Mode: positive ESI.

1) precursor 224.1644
85.029 -- 105 = C4H5O2+ loss of C9H17N, 86.032 -- 50, 109.101 -- 20, 110.105 -- 32, 136.075 -- 22, 140.115 -- 35, 150.091 -- 32 = C9H12NO+ loss of C4H10O, 152.107 -- 42 = C9H14NO+ loss of C4H8O, 163.099 -- 33, 164.106 -- 237 = C10H14NO+ loss of C3H8O, 178.122 -- 43, 206.154 -- 671 = C13H20NO+ loss of H2O, 224.164 -- 999 = C13H22NO2+ (precursor)
Result: Ion formula C13H22NO2+; adduct and structure open. Retention time: 7.9 min.

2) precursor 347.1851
81.070 -- 330 = C6H9+, 91.055 -- 256 = C7H7+, 93.070 -- 349 = C7H9+, 105.070 -- 302 = C8H9+, 107.086 -- 300 = C8H11+, 109.065 -- 291 = C7H9O+, 119.086 -- 320 = C9H11+, 131.086 -- 275, 135.081 -- 261, 145.101 -- 290, 147.080 -- 257 = C10H11O+, 157.101 -- 300 = C12H13+ loss of C8H14O5, 203.107 -- 270 = C13H15O2+ loss of C7H12O3, 269.154 -- 279 = C18H21O2+ loss of C2H6O3, 283.169 -- 255 = C19H23O2+ loss of CH2O2 + H2O, 311.164 -- 262 = C20H23O3+ loss of 2 H2O, 329.175 -- 494 = C20H25O4+ loss of H2O, 347.185 -- 999 = C20H27O5+ (precursor)
Result: Ion formula C20H27O5+; adduct and structure open. Retention time: 7.9 min.

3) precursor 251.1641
105.070 -- 421 = C8H9+ loss of C7H14O3, 107.086 -- 519 = C8H11+ loss of C7H12O3, 119.086 -- 437 = C9H11+ loss of C6H12O3, 121.065 -- 421 = C8H9O+ loss of C7H14O2, 131.086 -- 605, 145.101 -- 802, 149.096 -- 598, 159.081 -- 417, 173.096 -- 721 = C12H13O+ loss of C3H10O2, 173.133 -- 431 = C13H17+ loss of C2H6O3, 177.091 -- 565 = C11H13O2+ loss of C4H10O, 191.107 -- 999 = C12H15O2+ loss of C3H8O, 205.122 -- 446 = C13H17O2+ loss of C2H6O, 215.107 -- 424, 219.102 -- 526, 233.117 -- 457, 233.153 -- 675 = C15H21O2+ loss of H2O, 251.164 -- 975 = C15H23O3+ (precursor)
Result: Likely formula C15H22O3 ([M+H]+, ion C15H23O3+). Retention time: 7.9 min.

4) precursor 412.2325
95.050 -- 276 = C6H7O+, 107.050 -- 294 = C7H7O+, 119.086 -- 169 = C9H11+, 145.085 -- 308, 179.107 -- 464 = C11H15O2+, 245.117 -- 217, 259.133 -- 244, 278.129 -- 424, 285.147 -- 267, 287.128 -- 690, 299.164 -- 326 = C19H23O3+ loss of C2H11NO4, 303.157 -- 256, 317.173 -- 263, 327.159 -- 374 = C20H23O4+ loss of CH11NO3, 345.170 -- 999 = C20H25O5+ loss of CH9NO2, 359.183 -- 224, 363.181 -- 463 = C20H27O6+ loss of CH7NO, 377.197 -- 350 = C21H29O6+ loss of H2O + NH3
Result: Likely formula C21H30O7 ([M+NH4]+, ion C21H34NO7+). Retention time: 8.0 min.

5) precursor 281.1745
81.071 -- 364 = C6H9+, 95.086 -- 412 = C7H11+ loss of C9H14O4, 105.070 -- 416 = C8H9+ loss of C8H16O4, 107.086 -- 463 = C8H11+ loss of C8H14O4, 119.086 -- 660 = C9H11+ loss of C7H14O4, 123.081 -- 418 = C8H11O+ loss of C8H14O3, 133.101 -- 439, 171.117 -- 450 = C13H15+ loss of C3H10O4, 175.148 -- 614 = C13H19+ loss of C3H6O4, 185.133 -- 492 = C14H17+ loss of C2H8O4, 189.127 -- 573 = C13H17O+ loss of C3H8O3, 203.107 -- 388 = C13H15O2+ loss of C3H10O2, 203.143 -- 999 = C14H19O+ loss of C2H6O3, 221.117 -- 381 = C13H17O3+ loss of C3H8O, 231.138 -- 546 = C15H19O2+ loss of CH6O2, 249.149 -- 871 = C15H21O3+ loss of CH4O, 263.165 -- 734 = C16H23O3+ loss of H2O, 281.175 -- 471 = C16H25O4+ (precursor)
Result: Ion formula C16H25O4+; adduct and structure open. Retention time: 8.0 min.

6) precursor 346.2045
82.066 -- 33, 93.070 -- 44 = C7H9+, 107.086 -- 52 = C8H11+, 110.060 -- 331 = C6H8NO+, 111.044 -- 43 = C6H7O2+, 128.071 -- 207 = C6H10NO2+, 129.055 -- 45 = C6H9O3+, 135.080 -- 53, 135.117 -- 52 = C10H15+, 136.084 -- 41, 158.063 -- 334 = C7H12NOS+ loss of C10H20O3, 159.047 -- 83 = C7H11O2S+ loss of C10H21NO2, 176.074 -- 999 = C7H14NO2S+ loss of C10H18O2, 194.085 -- 667 = C7H16NO3S+ loss of C10H16O, 280.190 -- 40 = C16H26NO3+ loss of CH6OS, 298.201 -- 400 = C16H28NO4+ loss of CH4S, 328.194 -- 202 = C17H30NO3S+ loss of H2O, 346.205 -- 481 = C17H32NO4S+ (precursor)
Result: Ion formula probably C17H32NO4S+. Retention time: 8.0 min.

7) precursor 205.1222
85.029 -- 182 = C4H5O2+ loss of C9H12, 91.055 -- 22 = C7H7+ loss of C6H10O2, 93.070 -- 36 = C7H9+ loss of C6H8O2, 105.070 -- 33 = C8H9+ loss of C5H8O2, 107.086 -- 53 = C8H11+ loss of C5H6O2, 117.070 -- 27 = C9H9+ loss of C4H8O2, 119.086 -- 79 = C9H11+ loss of C4H6O2, 121.101 -- 82, 131.086 -- 42, 145.065 -- 21 = C10H9O+ loss of C3H8O, 145.101 -- 100, 147.080 -- 31 = C10H11O+ loss of C3H6O, 159.117 -- 46 = C12H15+ loss of CH2O2, 163.112 -- 103 = C11H15O+ loss of C2H2O, 175.112 -- 26 = C12H15O+ loss of CH2O, 177.127 -- 20 = C12H17O+ loss of CO, 187.112 -- 37 = C13H15O+ loss of H2O, 205.122 -- 999 = C13H17O2+ (precursor)
Result: Ion formula C13H17O2+; adduct and structure open. Retention time: 8.0 min.

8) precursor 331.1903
81.071 -- 268 = C6H9+, 91.055 -- 224 = C7H7+, 93.070 -- 267 = C7H9+, 95.086 -- 264 = C7H11+, 105.070 -- 383 = C8H9+, 107.086 -- 490 = C8H11+, 109.065 -- 245 = C7H9O+, 119.086 -- 316 = C9H11+, 121.065 -- 229 = C8H9O+, 125.096 -- 322 = C8H13O+, 131.086 -- 258, 133.101 -- 258, 147.081 -- 254 = C10H11O+ loss of C10H16O3, 149.096 -- 233, 161.096 -- 258 = C11H13O+ loss of C9H14O3, 313.144 -- 260, 313.180 -- 411 = C20H25O3+ loss of H2O, 331.190 -- 999 = C20H27O4+ (precursor)
Result: Ion formula C20H27O4+; adduct and structure open. Retention time: 8.1 min.

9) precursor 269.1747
93.070 -- 34, 95.086 -- 36, 107.086 -- 68 = C8H11+ loss of C7H14O4, 121.065 -- 66 = C8H9O+ loss of C7H16O3, 121.101 -- 46, 131.086 -- 30, 135.080 -- 31, 147.117 -- 33, 149.096 -- 31, 149.132 -- 56 = C11H17+ loss of C4H8O4, 163.148 -- 45 = C12H19+ loss of C3H6O4, 165.127 -- 160 = C11H17O+ loss of C4H8O3, 173.132 -- 61 = C13H17+ loss of C2H8O4, 191.143 -- 142 = C13H19O+ loss of C2H6O3, 195.101 -- 51 = C11H15O3+ loss of C4H10O, 209.153 -- 999 = C13H21O2+ loss of C2H4O2, 251.164 -- 440 = C15H23O3+ loss of H2O, 269.175 -- 57 = C15H25O4+ (precursor)
Result: Likely formula C15H24O4 ([M+H]+, ion C15H25O4+). Retention time: 8.1 min.

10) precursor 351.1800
93.070 -- 165 = C7H9+, 95.086 -- 157 = C7H11+, 107.086 -- 159 = C8H11+, 109.065 -- 185 = C7H9O+, 109.102 -- 155 = C8H13+, 129.091 -- 197 = C7H13O2+, 131.086 -- 176, 137.060 -- 256 = C8H9O2+, 145.101 -- 153, 177.091 -- 383 = C11H13O2+ loss of C8H14O4, 193.122 -- 158 = C12H17O2+ loss of C7H10O4, 227.143 -- 232 = C16H19O+ loss of C3H8O5, 255.138 -- 259 = C17H19O2+ loss of C2H8O4, 273.148 -- 999 = C17H21O3+ loss of C2H6O3, 301.144 -- 639 = C18H21O4+ loss of CH6O2, 319.154 -- 209 = C18H23O5+ loss of CH4O, 333.169 -- 460 = C19H25O5+ loss of H2O, 351.178 -- 291 = C19H27O6+ (precursor)
Result: Ion formula C19H27O6+; adduct and structure open. Retention time: 8.1 min.

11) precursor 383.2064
97.065 -- 77 = C6H9O+, 129.091 -- 257 = C7H13O2+, 131.086 -- 76, 159.080 -- 63 = C11H11O+, 177.091 -- 304 = C11H13O2+, 189.091 -- 103 = C12H13O2+ loss of C8H18O5, 205.086 -- 90 = C12H13O3+ loss of C8H18O4, 227.143 -- 162, 245.153 -- 110 = C16H21O2+ loss of C4H10O5, 255.138 -- 194 = C17H19O2+ loss of C3H12O5, 273.148 -- 999 = C17H21O3+ loss of C3H10O4, 283.133 -- 92 = C18H19O3+ loss of C2H12O4, 301.143 -- 619 = C18H21O4+ loss of C2H10O3, 305.175 -- 193 = C18H25O4+ loss of C2H6O3, 319.154 -- 77 = C18H23O5+ loss of C2H8O2, 333.169 -- 567 = C19H25O5+ loss of CH6O2, 351.180 -- 182 = C19H27O6+ loss of CH4O, 365.196 -- 101 = C20H29O6+ loss of H2O
Result: Ion formula C20H31O7+; adduct and structure open. Retention time: 8.1 min.

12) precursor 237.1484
83.050 -- 318 = C5H7O+ loss of C9H14O2, 83.086 -- 250 = C6H11+ loss of C8H10O3, 95.086 -- 271 = C7H11+ loss of C7H10O3, 107.086 -- 410 = C8H11+ loss of C6H10O3, 109.101 -- 341 = C8H13+ loss of C6H8O3, 111.044 -- 233 = C6H7O2+ loss of C8H14O, 121.101 -- 311, 133.101 -- 226, 137.096 -- 227 = C9H13O+ loss of C5H8O2, 149.133 -- 372 = C11H17+ loss of C3H4O3, 159.117 -- 443 = C12H15+ loss of C2H6O3, 173.133 -- 262 = C13H17+ loss of CH2O2 + H2O, 177.127 -- 508 = C12H17O+ loss of C2H4O2, 179.107 -- 587 = C11H15O2+ loss of C3H6O, 191.143 -- 329 = C13H19O+ loss of CH2O2, 195.138 -- 599 = C12H19O2+ loss of C2H2O, 219.138 -- 563 = C14H19O2+ loss of H2O, 237.148 -- 999 = C14H21O3+ (precursor)
Result: Likely formula C14H20O3 ([M+H]+, ion C14H21O3+). Retention time: 8.1 min.

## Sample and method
Source given for the study: environmental samples
Instrument: Q Exactive
Material: seawater dissolved organic matter
Method: IODA acquisition, positive mode
Title: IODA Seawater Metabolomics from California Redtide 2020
